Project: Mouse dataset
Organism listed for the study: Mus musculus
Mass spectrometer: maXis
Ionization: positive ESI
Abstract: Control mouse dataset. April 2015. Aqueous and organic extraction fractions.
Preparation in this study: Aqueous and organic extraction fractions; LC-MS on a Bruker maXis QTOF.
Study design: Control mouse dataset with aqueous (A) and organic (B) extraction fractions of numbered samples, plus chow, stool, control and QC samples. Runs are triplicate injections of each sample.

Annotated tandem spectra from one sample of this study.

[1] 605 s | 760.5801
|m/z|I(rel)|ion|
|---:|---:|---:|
|125.0027|12||
|184.0718|100||
|185.0800|33|C9H13O4+|
|201.0694|11|C16H9+|
|233.1768|11|C15H23NO+•|
|242.0052|14|C5H9NO8P+|
|250.0055|11||
|252.1562|11||
|370.9276|12||
|450.7979|12||
|463.3736|13|C29H51O4+|
|465.1575|13||
|483.0013|11||
|498.6090|12||
|551.7912|13||
|551.8520|12||
|565.7112|12||
|575.0892|12||
|652.0341|13||
|659.3726|17||
|736.8738|15||
|760.5800|12|precursor|
Lipid: PC 34:1 (C42H82NO8P, [M+H]+).

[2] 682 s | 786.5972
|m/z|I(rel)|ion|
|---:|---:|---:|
|104.1048|5||
|125.0003|14|C2H6O4P+|
|166.0632|4|C5H13NO3P+|
|179.7954|5||
|184.0727|100||
|185.0766|11||
|186.0779|5||
|207.9967|4||
|279.9037|5||
|283.0692|6||
|313.2752|5||
|453.9830|5||
|487.3009|5||
|518.2902|6||
|544.5353|5||
|568.0986|5||
|596.8825|6||
|619.9836|5||
|623.0400|5||
|705.9720|5||
|727.8782|5||
|786.5878|8||
Lipid: PC 36:2 (C44H84NO8P, [M+H]+). Sum composition; the individual chains are not resolved.

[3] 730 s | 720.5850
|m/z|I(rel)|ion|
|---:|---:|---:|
|137.1300|10||
|173.8886|9||
|184.0731|100||
|185.0689|19|C8H11NO4+•|
|186.0809|10||
|205.0056|10||
|321.2041|11|C19H29O4+|
|333.1044|10||
|356.1069|9||
|357.0089|11||
|387.6828|17||
|418.7202|10||
|429.2395|10||
|443.5366|10||
|444.3669|11||
|447.1528|10||
|488.0488|12||
|493.7238|12||
|542.8934|13||
|543.3712|11||
|548.8965|11||
|641.1739|10||
ether phosphatidylcholine; PC O-32:0; C40H82NO7P; [M+H]+.

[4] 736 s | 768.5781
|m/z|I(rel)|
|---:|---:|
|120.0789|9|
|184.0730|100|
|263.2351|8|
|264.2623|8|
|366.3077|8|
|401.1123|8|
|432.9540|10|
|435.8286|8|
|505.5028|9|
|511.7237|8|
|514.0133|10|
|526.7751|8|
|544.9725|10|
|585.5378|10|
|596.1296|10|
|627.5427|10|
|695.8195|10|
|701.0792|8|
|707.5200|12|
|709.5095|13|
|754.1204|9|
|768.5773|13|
No annotation.

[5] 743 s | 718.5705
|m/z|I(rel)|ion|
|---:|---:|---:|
|124.9973|14||
|175.9337|9||
|184.0733|100||
|185.0718|27||
|329.1927|13||
|340.2946|10||
|342.1548|10||
|342.8104|10||
|344.9362|9||
|360.3254|10|C24H42NO+|
|385.1630|11||
|429.3876|9||
|444.8240|10||
|445.7395|13||
|459.4659|11||
|465.2215|9||
|479.8177|11||
|480.3462|10|C24H51NO6P+|
|539.9755|10||
|553.7560|14||
|561.9774|9||
|562.7420|9||
[M+H]+ of PC O-32:1, C40H80NO7P (rule-based lipid annotation).

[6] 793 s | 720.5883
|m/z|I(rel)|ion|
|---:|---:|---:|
|107.0800|6||
|175.1187|8||
|178.9610|7||
|184.0729|100||
|185.0714|11||
|226.9476|7||
|246.0151|7||
|249.2472|8||
|276.2034|7||
|302.8266|7||
|319.0136|8||
|342.8174|6||
|359.2545|7|C23H35O3+|
|380.8354|7||
|400.0005|7||
|406.7477|6||
|430.9846|6||
|441.7353|7||
|491.4392|10||
|508.6527|7||
|586.8309|9||
|718.5919|7||
Lipid: PC O-32:0 (C40H82NO7P, [M+H]+). Sum composition; the individual chains are not resolved.

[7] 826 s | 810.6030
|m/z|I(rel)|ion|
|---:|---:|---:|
|93.0647|7||
|135.1259|8||
|145.1059|8||
|166.0635|8||
|184.0727|100||
|207.9951|8||
|291.2135|8|C15H31O5+|
|472.0847|7||
|472.9629|7||
|549.4695|7||
|606.5538|8|C35H77NO4P+|
|607.3040|7||
|612.4252|7||
|622.3798|7||
|626.5156|11||
|627.5375|9||
|748.5013|9||
|749.3292|8||
|779.3422|8||
|807.5260|10||
|808.9083|8||
|810.5972|11|precursor|
[M+H]+ of PC 38:4, C46H84NO8P (rule-based lipid annotation).

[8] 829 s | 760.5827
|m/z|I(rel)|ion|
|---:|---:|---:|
|115.9624|7||
|124.9991|9|C2H6O4P+|
|138.0450|7||
|148.0116|9||
|163.0101|7||
|175.9600|8||
|184.0721|100||
|184.8908|7||
|185.0746|18||
|243.1519|7||
|297.1428|7|C12H26O6P+|
|339.2899|8|C21H39O3+|
|367.3158|10||
|459.7986|7||
|465.3030|7||
|508.6577|9||
|538.6536|7||
|578.7072|7||
|715.5147|13||
|754.5192|9||
|757.5234|7||
|758.0165|7||
Level 3: PC 34:1 | C42H82NO8P | [M+H]+.
